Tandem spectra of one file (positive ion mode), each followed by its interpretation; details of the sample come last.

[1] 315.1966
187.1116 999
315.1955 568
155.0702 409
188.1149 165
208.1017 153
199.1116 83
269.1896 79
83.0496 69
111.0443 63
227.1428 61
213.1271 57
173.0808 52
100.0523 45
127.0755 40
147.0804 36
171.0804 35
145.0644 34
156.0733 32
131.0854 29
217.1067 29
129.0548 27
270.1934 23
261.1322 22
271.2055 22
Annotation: C20H27O3+; most likely C20H26O3 as [M+H]+. No structure assigned. Class: Prenol lipids. Confidence 0.99. RT 5.9 min.
Peak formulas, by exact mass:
83.0496 C5H7O+
111.0443 C6H7O2+
187.1116 C13H15O+
199.1116 C14H15O+
213.1271 C15H17O+
227.1428 C16H19O+ loss of C4H8O2
269.1896 C19H25O+ loss of CH2O2
315.1955 precursor
Candidates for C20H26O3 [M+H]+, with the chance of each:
CC(C)c1ccc2c(c1)C(=O)CC1C(C)(C(=O)O)CCCC21C 7%
CC(C)c1ccc2c(c1)C(=O)CC1C(C)(OC=O)CCCC21C 3%
not listed 90%

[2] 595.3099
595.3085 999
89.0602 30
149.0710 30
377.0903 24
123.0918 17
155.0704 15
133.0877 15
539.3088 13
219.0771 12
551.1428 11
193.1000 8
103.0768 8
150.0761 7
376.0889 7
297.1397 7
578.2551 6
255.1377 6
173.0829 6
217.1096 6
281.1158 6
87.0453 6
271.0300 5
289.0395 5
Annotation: C26H52KO12+; most likely C26H52O12 as [M+K]+. No structure assigned. Class: Organooxygen compounds. This ion alone may not settle the call. Confidence 0.91. RT 3.9 min.
Peak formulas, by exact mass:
87.0453 C4H7O2+
89.0602 C4H9O2+
103.0768 C5H11O2+
173.0829 C8H13O4+
217.1096 C10H17O5+
219.0771 C11H16KO2+
271.0300 C7H11O11+
595.3085 precursor

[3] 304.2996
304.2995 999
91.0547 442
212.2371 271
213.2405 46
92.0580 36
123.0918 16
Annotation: [M]+ of C21H38N: Benzododecinium, CCCCCCCCCCCC[N+](C)(C)Cc1ccccc1, or an isomer much like it. Class: Benzene and substituted derivatives. Confidence 0.96. RT 6.0 min.
Peak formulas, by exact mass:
91.0547 C7H7+
212.2371 C14H30N+ loss of C7H8
304.2995 precursor
Candidates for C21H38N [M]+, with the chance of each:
Benzododecinium, CCCCCCCCCCCC[N+](C)(C)Cc1ccccc1 96%
not listed 4%

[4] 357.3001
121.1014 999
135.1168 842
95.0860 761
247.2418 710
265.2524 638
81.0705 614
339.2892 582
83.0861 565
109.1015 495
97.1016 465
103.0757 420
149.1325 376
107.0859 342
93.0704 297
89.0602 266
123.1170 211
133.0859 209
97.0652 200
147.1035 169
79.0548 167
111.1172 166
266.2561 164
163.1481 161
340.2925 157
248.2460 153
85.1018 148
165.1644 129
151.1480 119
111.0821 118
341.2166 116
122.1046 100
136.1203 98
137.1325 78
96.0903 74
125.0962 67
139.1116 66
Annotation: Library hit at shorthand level: MG 18:1 | C21H40O4 | [M+H]+. Class: monoacylglycerol. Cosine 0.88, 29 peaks. RT 7.9 min.
Peak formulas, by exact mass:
79.0548 C6H7+
81.0705 C6H9+
83.0861 C6H11+
85.1018 C6H13+
93.0704 C7H9+
95.0860 C7H11+
97.0652 C6H9O+
97.1016 C7H13+
107.0859 C8H11+
109.1015 C8H13+
111.0821 C7H11O+
111.1172 C8H15+
121.1014 C9H13+
123.1170 C9H15+
125.0962 C8H13O+
135.1168 C10H15+
137.1325 C10H17+
139.1116 C9H15O+
149.1325 C11H17+
151.1480 C11H19+
163.1481 C12H19+
165.1644 C12H21+
247.2418 C18H31+
265.2524 C18H33O+ loss of C3H8O3
339.2892 C21H39O3+ loss of H2O

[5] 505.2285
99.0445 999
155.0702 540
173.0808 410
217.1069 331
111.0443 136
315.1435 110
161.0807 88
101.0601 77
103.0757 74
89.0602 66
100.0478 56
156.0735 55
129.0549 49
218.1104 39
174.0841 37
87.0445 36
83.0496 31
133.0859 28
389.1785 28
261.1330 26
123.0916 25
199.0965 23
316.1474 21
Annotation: Ion formula C23H37O12+; adduct and structure open. Class: Carboxylic acids and derivatives. Confidence 0.96. RT 4.3 min.
Peak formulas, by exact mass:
89.0602 C4H9O2+
99.0445 C5H7O2+
101.0601 C5H9O2+
103.0757 C5H11O2+
111.0443 C6H7O2+
129.0549 C6H9O3+
161.0807 C7H13O4+
173.0808 C8H13O4+
217.1069 C10H17O5+
315.1435 C15H23O7+

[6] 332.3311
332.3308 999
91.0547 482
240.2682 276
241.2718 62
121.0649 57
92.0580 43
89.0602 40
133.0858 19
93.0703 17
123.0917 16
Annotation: [M]+ of C23H42N: Benzyl-dimethyl-tetradecylammonium, CCCCCCCCCCCCCC[N+](C)(C)Cc1ccccc1, or an isomer much like it. Class: Benzene and substituted derivatives. Confidence 0.93. RT 6.6 min.
Peak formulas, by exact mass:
91.0547 C7H7+
240.2682 C16H34N+ loss of C7H8
332.3308 precursor
Candidates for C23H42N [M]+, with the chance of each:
Benzyl-dimethyl-tetradecylammonium, CCCCCCCCCCCCCC[N+](C)(C)Cc1ccccc1 93%
not listed 7%

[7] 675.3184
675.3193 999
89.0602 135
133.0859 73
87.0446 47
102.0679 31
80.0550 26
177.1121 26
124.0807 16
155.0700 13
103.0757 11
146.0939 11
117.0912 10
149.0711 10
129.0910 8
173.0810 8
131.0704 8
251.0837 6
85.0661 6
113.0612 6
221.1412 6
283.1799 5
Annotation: Ion formula C30H52NaO15+; adduct and structure open. This ion alone may not settle the call. Confidence 0.92. RT 4.4 min.
Peak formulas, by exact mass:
85.0661 C5H9O+
87.0446 C4H7O2+
89.0602 C4H9O2+
103.0757 C5H11O2+
113.0612 C6H9O2+
117.0912 C6H13O2+
129.0910 C7H13O2+
131.0704 C6H11O3+
173.0810 C8H13O4+
177.1121 C8H17O4+
675.3193 precursor

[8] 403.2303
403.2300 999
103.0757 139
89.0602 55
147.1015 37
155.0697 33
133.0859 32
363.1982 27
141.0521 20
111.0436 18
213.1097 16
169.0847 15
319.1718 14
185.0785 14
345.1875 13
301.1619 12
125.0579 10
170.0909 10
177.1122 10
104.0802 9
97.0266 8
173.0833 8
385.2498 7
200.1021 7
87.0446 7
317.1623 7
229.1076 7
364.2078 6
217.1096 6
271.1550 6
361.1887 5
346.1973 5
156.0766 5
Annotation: C18H36NaO8+; most likely C18H36O8 as [M+Na]+. No structure assigned. Class: Organooxygen compounds. Confidence 0.90. RT 3.7 min.
Peak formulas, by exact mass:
87.0446 C4H7O2+
89.0602 C4H9O2+
97.0266 C3H6NaO2+
103.0757 C5H11O2+
111.0436 C6H7O2+
125.0579 C5H10NaO2+
141.0521 C5H10NaO3+
147.1015 C7H15O3+
169.0847 C7H14NaO3+
177.1122 C8H17O4+
185.0785 C7H14NaO4+
213.1097 C9H18NaO4+
217.1096 C10H17O5+
229.1076 C9H18NaO5+
271.1550 C12H24NaO5+
301.1619 C13H26NaO6+
319.1718 C13H28NaO7+ loss of C5H8O
345.1875 C15H30NaO7+ loss of C3H6O
363.1982 C15H32NaO8+ loss of C3H4
403.2300 precursor

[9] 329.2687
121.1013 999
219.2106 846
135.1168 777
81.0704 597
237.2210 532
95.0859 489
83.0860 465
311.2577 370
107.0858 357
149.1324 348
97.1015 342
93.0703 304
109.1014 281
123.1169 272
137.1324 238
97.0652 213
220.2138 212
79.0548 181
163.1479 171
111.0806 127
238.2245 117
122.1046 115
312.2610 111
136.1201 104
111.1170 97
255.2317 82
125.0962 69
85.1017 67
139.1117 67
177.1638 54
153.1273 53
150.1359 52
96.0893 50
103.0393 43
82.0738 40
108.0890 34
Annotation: C19H37O4+; most likely C19H36O4 as [M+H]+. No structure assigned. Class: Glycerolipids. Confidence 0.99. RT 7.1 min.
Peak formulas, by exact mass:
79.0548 C6H7+
81.0704 C6H9+
83.0860 C6H11+
85.1017 C6H13+
93.0703 C7H9+
95.0859 C7H11+
97.0652 C6H9O+
97.1015 C7H13+
103.0393 C4H7O3+
107.0858 C8H11+
109.1014 C8H13+
111.0806 C7H11O+
111.1170 C8H15+
121.1013 C9H13+
123.1169 C9H15+
125.0962 C8H13O+
135.1168 C10H15+
137.1324 C10H17+
139.1117 C9H15O+
149.1324 C11H17+
153.1273 C10H17O+
163.1479 C12H19+
177.1638 C13H21+
219.2106 C16H27+
237.2210 C16H29O+ loss of C3H8O3
255.2317 C16H31O2+ loss of C3H6O2
311.2577 C19H35O3+ loss of H2O

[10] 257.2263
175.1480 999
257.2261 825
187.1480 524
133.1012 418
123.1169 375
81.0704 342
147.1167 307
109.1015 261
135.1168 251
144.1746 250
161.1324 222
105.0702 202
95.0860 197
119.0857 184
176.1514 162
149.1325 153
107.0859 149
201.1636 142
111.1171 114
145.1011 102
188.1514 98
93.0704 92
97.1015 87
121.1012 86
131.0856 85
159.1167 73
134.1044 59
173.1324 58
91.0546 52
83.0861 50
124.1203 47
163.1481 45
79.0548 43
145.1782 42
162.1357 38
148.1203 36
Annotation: Ion formula C19H29+; adduct and structure open. Confidence 1.00. RT 7.4 min.
Peak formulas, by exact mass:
79.0548 C6H7+
81.0704 C6H9+
83.0861 C6H11+
91.0546 C7H7+
93.0704 C7H9+
95.0860 C7H11+
97.1015 C7H13+
105.0702 C8H9+
107.0859 C8H11+
109.1015 C8H13+
111.1171 C8H15+
119.0857 C9H11+
121.1012 C9H13+
123.1169 C9H15+
131.0856 C10H11+
135.1168 C10H15+
145.1011 C11H13+
147.1167 C11H15+
149.1325 C11H17+
159.1167 C12H15+ loss of C7H14
161.1324 C12H17+ loss of C7H12
163.1481 C12H19+ loss of C7H10
173.1324 C13H17+ loss of C6H12
175.1480 C13H19+ loss of C6H10
187.1480 C14H19+ loss of C5H10
201.1636 C15H21+ loss of C4H8
257.2261 precursor

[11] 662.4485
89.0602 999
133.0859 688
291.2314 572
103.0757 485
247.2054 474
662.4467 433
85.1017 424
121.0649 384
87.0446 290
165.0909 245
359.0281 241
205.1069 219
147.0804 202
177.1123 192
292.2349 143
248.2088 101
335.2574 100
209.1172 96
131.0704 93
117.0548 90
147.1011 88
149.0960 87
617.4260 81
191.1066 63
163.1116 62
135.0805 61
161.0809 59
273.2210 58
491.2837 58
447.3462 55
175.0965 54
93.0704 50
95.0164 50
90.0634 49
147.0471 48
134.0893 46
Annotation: Ion formula C34H64NO11+; adduct and structure open. Confidence 0.99. RT 7.2 min.
Peak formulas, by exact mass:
85.1017 C6H13+
87.0446 C4H7O2+
89.0602 C4H9O2+
93.0704 C7H9+
103.0757 C5H11O2+
117.0548 C5H9O3+
121.0649 C8H9O+
131.0704 C6H11O3+
135.0805 C9H11O+
147.0804 C10H11O+
147.1011 C7H15O3+
149.0960 C10H13O+
161.0809 C7H13O4+
163.1116 C11H15O+
165.0909 C10H13O2+
175.0965 C8H15O4+
177.1123 C8H17O4+
191.1066 C12H15O2+
205.1069 C9H17O5+
209.1172 C12H17O3+
247.2054 C17H27O+
273.2210 C19H29O+
291.2314 C19H31O2+
335.2574 C21H35O3+
491.2837 C24H43O10+
617.4260 C33H61O10+ loss of CH3NO
662.4467 precursor

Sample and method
Organism: Homo sapiens
Instrument: Q Exactive
Preparation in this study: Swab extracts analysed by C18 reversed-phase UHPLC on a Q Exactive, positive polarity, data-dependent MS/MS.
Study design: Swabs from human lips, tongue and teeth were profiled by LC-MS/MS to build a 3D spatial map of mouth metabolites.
Method: C18 RP-UHPLC, Q Exactive, positive mode
Material: mouth swab
Data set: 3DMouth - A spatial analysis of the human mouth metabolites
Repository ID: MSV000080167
